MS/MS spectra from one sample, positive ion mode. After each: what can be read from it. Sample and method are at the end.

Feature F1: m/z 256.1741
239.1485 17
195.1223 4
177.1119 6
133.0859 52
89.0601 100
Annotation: pentaethylene glycol, OCCOCCOCCOCCOCCO; C10H22O6, [M+NH4]+. No standard was run. Class: Organooxygen compounds. Estimated probability 0.91. RT = 5.2 min.
Possible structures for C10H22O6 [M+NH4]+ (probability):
0.91 pentaethylene glycol, OCCOCCOCCOCCOCCO
0.09 something else
Peaks:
239.1485 C10H23O6+ (NH3 lost)
195.1223 C8H19O5+ (C2H7NO lost)
177.1119 C8H17O4+ (C2H9NO2 lost)
133.0859 C6H13O3+
89.0601 C4H9O2+

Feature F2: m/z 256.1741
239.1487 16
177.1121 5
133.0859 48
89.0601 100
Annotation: pentaethylene glycol, OCCOCCOCCOCCOCCO; C10H22O6, [M+NH4]+. No standard was run. Class: Organooxygen compounds. Estimated probability 0.91. RT = 5.2 min.
Possible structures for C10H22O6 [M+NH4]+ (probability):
0.91 pentaethylene glycol, OCCOCCOCCOCCOCCO
0.09 something else
Peaks:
239.1487 C10H23O6+ (NH3 lost)
177.1121 C8H17O4+ (C2H9NO2 lost)
133.0859 C6H13O3+
89.0601 C4H9O2+

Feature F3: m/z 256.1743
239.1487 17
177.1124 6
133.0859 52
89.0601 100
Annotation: pentaethylene glycol, OCCOCCOCCOCCOCCO; C10H22O6, [M+NH4]+. No standard was run. Estimated probability 0.91. RT = 5.3 min.
Possible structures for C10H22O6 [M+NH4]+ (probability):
0.91 pentaethylene glycol, OCCOCCOCCOCCOCCO
0.09 something else
Peaks:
239.1487 C10H23O6+ (NH3 lost)
177.1124 C8H17O4+ (C2H9NO2 lost)
133.0859 C6H13O3+
89.0601 C4H9O2+

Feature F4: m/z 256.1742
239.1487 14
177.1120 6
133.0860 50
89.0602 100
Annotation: pentaethylene glycol, OCCOCCOCCOCCOCCO; C10H22O6, [M+NH4]+. No standard was run. Class: Organooxygen compounds. Estimated probability 0.91. RT = 5.3 min.
Possible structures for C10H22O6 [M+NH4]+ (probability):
0.91 pentaethylene glycol, OCCOCCOCCOCCOCCO
0.09 something else
Peaks:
239.1487 C10H23O6+ (NH3 lost)
177.1120 C8H17O4+ (C2H9NO2 lost)
133.0860 C6H13O3+
89.0602 C4H9O2+

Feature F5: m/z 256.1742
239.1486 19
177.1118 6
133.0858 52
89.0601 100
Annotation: pentaethylene glycol, OCCOCCOCCOCCOCCO; C10H22O6, [M+NH4]+. No standard was run. Class: Organooxygen compounds. Estimated probability 0.91. RT = 5.3 min.
Possible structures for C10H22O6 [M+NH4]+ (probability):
0.91 pentaethylene glycol, OCCOCCOCCOCCOCCO
0.09 something else
Peaks:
239.1486 C10H23O6+ (NH3 lost)
177.1118 C8H17O4+ (C2H9NO2 lost)
133.0858 C6H13O3+
89.0601 C4H9O2+

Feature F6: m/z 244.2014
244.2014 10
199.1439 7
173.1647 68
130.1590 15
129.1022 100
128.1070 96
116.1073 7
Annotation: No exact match. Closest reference: a known compound, CC=C(C)C(=O)NCCCNCCCCNC=O ([M+H]+ 256.2020), shifted by -12.0000 (-C). Ion C12H26N3O2+, neutral C12H25N3O2. RT = 7.0 min.
Peaks:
244.2014 C12H26N3O2+ precursor
199.1439 C10H19N2O2+ (C2H7N lost)
173.1647 C9H21N2O+ (C3H5NO lost)
129.1022 C6H13N2O+
128.1070 C7H14NO+
116.1073 C6H14NO+

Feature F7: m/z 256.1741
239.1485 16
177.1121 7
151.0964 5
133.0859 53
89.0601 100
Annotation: pentaethylene glycol, OCCOCCOCCOCCOCCO; C10H22O6, [M+NH4]+. No standard was run. Class: Organooxygen compounds. Estimated probability 0.91. RT = 5.3 min.
Possible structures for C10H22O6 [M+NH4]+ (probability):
0.91 pentaethylene glycol, OCCOCCOCCOCCOCCO
0.09 something else
Peaks:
239.1485 C10H23O6+ (NH3 lost)
177.1121 C8H17O4+ (C2H9NO2 lost)
151.0964 C6H15O4+
133.0859 C6H13O3+
89.0601 C4H9O2+

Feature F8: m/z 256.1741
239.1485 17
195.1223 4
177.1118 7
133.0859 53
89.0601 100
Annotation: pentaethylene glycol, OCCOCCOCCOCCOCCO; C10H22O6, [M+NH4]+. No standard was run. Class: Organooxygen compounds. Estimated probability 0.91. RT = 5.2 min.
Possible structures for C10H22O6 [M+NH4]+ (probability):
0.91 pentaethylene glycol, OCCOCCOCCOCCOCCO
0.09 something else
Peaks:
239.1485 C10H23O6+ (NH3 lost)
195.1223 C8H19O5+ (C2H7NO lost)
177.1118 C8H17O4+ (C2H9NO2 lost)
133.0859 C6H13O3+
89.0601 C4H9O2+

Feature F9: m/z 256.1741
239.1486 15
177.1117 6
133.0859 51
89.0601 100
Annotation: pentaethylene glycol, OCCOCCOCCOCCOCCO; C10H22O6, [M+NH4]+. No standard was run. Class: Organooxygen compounds. Estimated probability 0.91. RT = 5.2 min.
Possible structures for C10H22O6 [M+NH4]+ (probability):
0.91 pentaethylene glycol, OCCOCCOCCOCCOCCO
0.09 something else
Peaks:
239.1486 C10H23O6+ (NH3 lost)
177.1117 C8H17O4+ (C2H9NO2 lost)
133.0859 C6H13O3+
89.0601 C4H9O2+

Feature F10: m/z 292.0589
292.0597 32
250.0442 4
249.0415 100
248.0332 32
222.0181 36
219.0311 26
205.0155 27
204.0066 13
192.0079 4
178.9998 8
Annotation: No confident match or formula. RT = 5.2 min

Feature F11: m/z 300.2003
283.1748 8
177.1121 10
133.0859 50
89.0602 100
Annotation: Level 3: C12H26O7 | [M+NH4]+ | Hexaethylene glycol or isomer | OCCOCCOCCOCCOCCOCCO. Compound class: Organooxygen compounds. RT = 5.3 min.
Peaks:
283.1748 C12H27O7+ (NH3 lost)
133.0859 C6H13O3+
89.0602 C4H9O2+

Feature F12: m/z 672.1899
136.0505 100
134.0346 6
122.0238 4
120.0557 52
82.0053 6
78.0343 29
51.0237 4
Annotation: Ion C25H31FN7O14+; neutral C25H30FN7O14, RDBE 14; structure open. RT = 6.2 min.
Peaks:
136.0505 C6H6N3O+
134.0346 C6H4N3O+
122.0238 C6H4NO2+
120.0557 C6H6N3+

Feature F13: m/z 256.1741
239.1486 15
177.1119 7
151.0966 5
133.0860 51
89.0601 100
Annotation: pentaethylene glycol, OCCOCCOCCOCCOCCO; C10H22O6, [M+NH4]+. No standard was run. Class: Organooxygen compounds. Estimated probability 0.91. RT = 5.3 min.
Possible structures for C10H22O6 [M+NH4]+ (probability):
0.91 pentaethylene glycol, OCCOCCOCCOCCOCCO
0.09 something else
Peaks:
239.1486 C10H23O6+ (NH3 lost)
177.1119 C8H17O4+ (C2H9NO2 lost)
151.0966 C6H15O4+
133.0860 C6H13O3+
89.0601 C4H9O2+

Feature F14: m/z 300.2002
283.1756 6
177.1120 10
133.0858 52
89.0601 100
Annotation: Tentative: Hexaethylene glycol (C12H26O7, [M+NH4]+), OCCOCCOCCOCCOCCOCCO, or a close isomer. Class: Organic oxygen compounds / Organooxygen compounds. RT = 5.5 min.
Peaks:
133.0858 C6H13O3+
89.0601 C4H9O2+

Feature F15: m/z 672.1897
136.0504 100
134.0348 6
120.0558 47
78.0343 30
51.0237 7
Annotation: C25H31FN7O14+ fits the precursor and fragments; [M+H]+ of C25H30FN7O14. Structure not assigned. RT = 6.0 min.
Peaks:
136.0504 C6H6N3O+
134.0348 C6H4N3O+
120.0558 C6H6N3+

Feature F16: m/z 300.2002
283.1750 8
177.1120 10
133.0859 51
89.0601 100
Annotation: Hexaethylene glycol, OCCOCCOCCOCCOCCOCCO; C12H26O7, [M+NH4]+. No standard was run. Class: Organooxygen compounds. Estimated probability 0.94. RT = 5.6 min.
Possible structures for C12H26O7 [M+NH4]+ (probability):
0.94 Hexaethylene glycol, OCCOCCOCCOCCOCCOCCO
0.06 something else
Peaks:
283.1750 C12H27O7+ (NH3 lost)
133.0859 C6H13O3+
89.0601 C4H9O2+

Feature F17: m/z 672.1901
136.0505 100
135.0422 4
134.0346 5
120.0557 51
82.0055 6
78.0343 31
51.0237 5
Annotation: Formula only (level 4): C32H24F3N9O5, [M+H]+. RT = 6.2 min.
Peaks:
136.0505 C6H6N3O+
134.0346 C6H4N3O+
120.0557 C6H6N3+

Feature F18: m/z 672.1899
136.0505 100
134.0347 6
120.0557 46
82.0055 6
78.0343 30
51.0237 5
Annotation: C32H25F3N9O5+ fits the precursor and fragments; [M+H]+ of C32H24F3N9O5. Structure not assigned. RT = 6.0 min.
Peaks:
136.0505 C6H6N3O+
134.0347 C6H4N3O+
120.0557 C6H6N3+

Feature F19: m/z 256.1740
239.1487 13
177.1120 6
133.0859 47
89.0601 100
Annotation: pentaethylene glycol, OCCOCCOCCOCCOCCO; C10H22O6, [M+NH4]+. No standard was run. Estimated probability 0.91. RT = 5.2 min.
Possible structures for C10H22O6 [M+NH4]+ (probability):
0.91 pentaethylene glycol, OCCOCCOCCOCCOCCO
0.09 something else
Peaks:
239.1487 C10H23O6+ (NH3 lost)
177.1120 C8H17O4+ (C2H9NO2 lost)
133.0859 C6H13O3+
89.0601 C4H9O2+

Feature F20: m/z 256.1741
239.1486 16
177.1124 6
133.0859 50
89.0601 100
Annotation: pentaethylene glycol, OCCOCCOCCOCCOCCO; C10H22O6, [M+NH4]+. No standard was run. Class: Organooxygen compounds. Estimated probability 0.91. RT = 5.1 min.
Possible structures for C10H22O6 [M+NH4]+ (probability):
0.91 pentaethylene glycol, OCCOCCOCCOCCOCCO
0.09 something else
Peaks:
239.1486 C10H23O6+ (NH3 lost)
177.1124 C8H17O4+ (C2H9NO2 lost)
133.0859 C6H13O3+
89.0601 C4H9O2+

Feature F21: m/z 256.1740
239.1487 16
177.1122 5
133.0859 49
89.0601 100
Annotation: pentaethylene glycol, OCCOCCOCCOCCOCCO; C10H22O6, [M+NH4]+. No standard was run. Class: Organooxygen compounds. Estimated probability 0.91. RT = 5.2 min.
Possible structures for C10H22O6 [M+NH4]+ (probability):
0.91 pentaethylene glycol, OCCOCCOCCOCCOCCO
0.09 something else
Peaks:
239.1487 C10H23O6+ (NH3 lost)
177.1122 C8H17O4+ (C2H9NO2 lost)
133.0859 C6H13O3+
89.0601 C4H9O2+

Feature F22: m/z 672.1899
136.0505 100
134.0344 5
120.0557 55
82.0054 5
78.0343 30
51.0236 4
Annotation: Formula only (level 4): C25H30FN7O14, [M+H]+. RT = 6.2 min.
Peaks:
136.0505 C6H6N3O+
134.0344 C6H4N3O+
120.0557 C6H6N3+

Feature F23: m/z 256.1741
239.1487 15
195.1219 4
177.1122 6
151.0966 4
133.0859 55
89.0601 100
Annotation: pentaethylene glycol, OCCOCCOCCOCCOCCO; C10H22O6, [M+NH4]+. No standard was run. Estimated probability 0.91. RT = 5.1 min.
Possible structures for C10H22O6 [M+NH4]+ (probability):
0.91 pentaethylene glycol, OCCOCCOCCOCCOCCO
0.09 something else
Peaks:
239.1487 C10H23O6+ (NH3 lost)
177.1122 C8H17O4+ (C2H9NO2 lost)
151.0966 C6H15O4+
133.0859 C6H13O3+
89.0601 C4H9O2+

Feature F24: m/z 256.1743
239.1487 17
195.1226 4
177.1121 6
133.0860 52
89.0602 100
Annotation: pentaethylene glycol, OCCOCCOCCOCCOCCO; C10H22O6, [M+NH4]+. No standard was run. Class: Organooxygen compounds. Estimated probability 0.91. RT = 5.3 min.
Possible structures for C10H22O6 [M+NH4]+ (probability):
0.91 pentaethylene glycol, OCCOCCOCCOCCOCCO
0.09 something else
Peaks:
239.1487 C10H23O6+ (NH3 lost)
195.1226 C8H19O5+ (C2H7NO lost)
177.1121 C8H17O4+ (C2H9NO2 lost)
133.0860 C6H13O3+
89.0602 C4H9O2+

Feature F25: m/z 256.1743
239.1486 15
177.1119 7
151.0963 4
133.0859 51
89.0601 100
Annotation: pentaethylene glycol, OCCOCCOCCOCCOCCO; C10H22O6, [M+NH4]+. No standard was run. Class: Organooxygen compounds. Estimated probability 0.91. RT = 5.3 min.
Possible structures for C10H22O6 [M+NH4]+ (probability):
0.91 pentaethylene glycol, OCCOCCOCCOCCOCCO
0.09 something else
Peaks:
239.1486 C10H23O6+ (NH3 lost)
177.1119 C8H17O4+ (C2H9NO2 lost)
151.0963 C6H15O4+
133.0859 C6H13O3+
89.0601 C4H9O2+

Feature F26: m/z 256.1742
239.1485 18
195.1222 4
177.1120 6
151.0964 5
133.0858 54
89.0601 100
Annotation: pentaethylene glycol, OCCOCCOCCOCCOCCO; C10H22O6, [M+NH4]+. No standard was run. Estimated probability 0.91. RT = 5.2 min.
Possible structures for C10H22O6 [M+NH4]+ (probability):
0.91 pentaethylene glycol, OCCOCCOCCOCCOCCO
0.09 something else
Peaks:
239.1485 C10H23O6+ (NH3 lost)
195.1222 C8H19O5+ (C2H7NO lost)
177.1120 C8H17O4+ (C2H9NO2 lost)
151.0964 C6H15O4+
133.0858 C6H13O3+
89.0601 C4H9O2+

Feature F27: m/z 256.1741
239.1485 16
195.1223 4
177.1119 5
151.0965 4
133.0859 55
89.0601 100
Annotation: pentaethylene glycol, OCCOCCOCCOCCOCCO; C10H22O6, [M+NH4]+. No standard was run. Class: Organooxygen compounds. Estimated probability 0.91. RT = 5.1 min.
Possible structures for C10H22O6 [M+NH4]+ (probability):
0.91 pentaethylene glycol, OCCOCCOCCOCCOCCO
0.09 something else
Peaks:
239.1485 C10H23O6+ (NH3 lost)
195.1223 C8H19O5+ (C2H7NO lost)
177.1119 C8H17O4+ (C2H9NO2 lost)
151.0965 C6H15O4+
133.0859 C6H13O3+
89.0601 C4H9O2+

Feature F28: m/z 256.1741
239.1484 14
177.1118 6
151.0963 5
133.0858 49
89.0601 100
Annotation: pentaethylene glycol, OCCOCCOCCOCCOCCO; C10H22O6, [M+NH4]+. No standard was run. Class: Organooxygen compounds. Estimated probability 0.91. RT = 5.2 min.
Possible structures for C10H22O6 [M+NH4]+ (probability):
0.91 pentaethylene glycol, OCCOCCOCCOCCOCCO
0.09 something else
Peaks:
177.1118 C8H17O4+ (C2H9NO2 lost)
151.0963 C6H15O4+
133.0858 C6H13O3+
89.0601 C4H9O2+

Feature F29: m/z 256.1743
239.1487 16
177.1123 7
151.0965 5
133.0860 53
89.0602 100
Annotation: pentaethylene glycol, OCCOCCOCCOCCOCCO; C10H22O6, [M+NH4]+. No standard was run. Class: Organooxygen compounds. Estimated probability 0.91. RT = 5.3 min.
Possible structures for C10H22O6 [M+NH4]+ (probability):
0.91 pentaethylene glycol, OCCOCCOCCOCCOCCO
0.09 something else
Peaks:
239.1487 C10H23O6+ (NH3 lost)
177.1123 C8H17O4+ (C2H9NO2 lost)
151.0965 C6H15O4+
133.0860 C6H13O3+
89.0602 C4H9O2+

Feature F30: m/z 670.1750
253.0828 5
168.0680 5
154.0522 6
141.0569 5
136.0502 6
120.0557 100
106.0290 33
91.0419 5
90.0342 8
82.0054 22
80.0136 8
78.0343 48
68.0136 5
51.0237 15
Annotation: Ion C32H23F3N9O5+; neutral C32H22F3N9O5, RDBE 25; structure open. RT = 7.1 min.
Peaks:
136.0502 C6H6N3O+
120.0557 C6H6N3+
106.0290 C6H4NO+

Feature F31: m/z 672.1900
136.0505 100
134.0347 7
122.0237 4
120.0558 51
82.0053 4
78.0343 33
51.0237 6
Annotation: Formula C32H24F3N9O5 ([M+H]+), rings plus double bonds: 24. No structure assigned. RT = 6.1 min.
Peaks:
136.0505 C6H6N3O+
134.0347 C6H4N3O+
122.0237 C6H4NO2+
120.0558 C6H6N3+

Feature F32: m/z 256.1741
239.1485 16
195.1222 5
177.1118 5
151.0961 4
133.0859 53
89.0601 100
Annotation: pentaethylene glycol, OCCOCCOCCOCCOCCO; C10H22O6, [M+NH4]+. No standard was run. Estimated probability 0.91. RT = 5.1 min.
Possible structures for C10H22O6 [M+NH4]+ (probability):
0.91 pentaethylene glycol, OCCOCCOCCOCCOCCO
0.09 something else
Peaks:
239.1485 C10H23O6+ (NH3 lost)
195.1222 C8H19O5+ (C2H7NO lost)
177.1118 C8H17O4+ (C2H9NO2 lost)
151.0961 C6H15O4+
133.0859 C6H13O3+
89.0601 C4H9O2+

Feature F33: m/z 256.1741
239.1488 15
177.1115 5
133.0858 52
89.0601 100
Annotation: pentaethylene glycol, OCCOCCOCCOCCOCCO; C10H22O6, [M+NH4]+. No standard was run. Class: Organooxygen compounds. Estimated probability 0.91. RT = 5.2 min.
Possible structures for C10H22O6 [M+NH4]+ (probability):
0.91 pentaethylene glycol, OCCOCCOCCOCCOCCO
0.09 something else
Peaks:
239.1488 C10H23O6+ (NH3 lost)
133.0858 C6H13O3+
89.0601 C4H9O2+

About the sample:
Source given for the study: environmental samples
Study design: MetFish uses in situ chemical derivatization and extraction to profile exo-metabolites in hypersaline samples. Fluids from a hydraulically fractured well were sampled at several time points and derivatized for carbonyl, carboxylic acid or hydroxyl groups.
Method: carboxylic derivatization
Data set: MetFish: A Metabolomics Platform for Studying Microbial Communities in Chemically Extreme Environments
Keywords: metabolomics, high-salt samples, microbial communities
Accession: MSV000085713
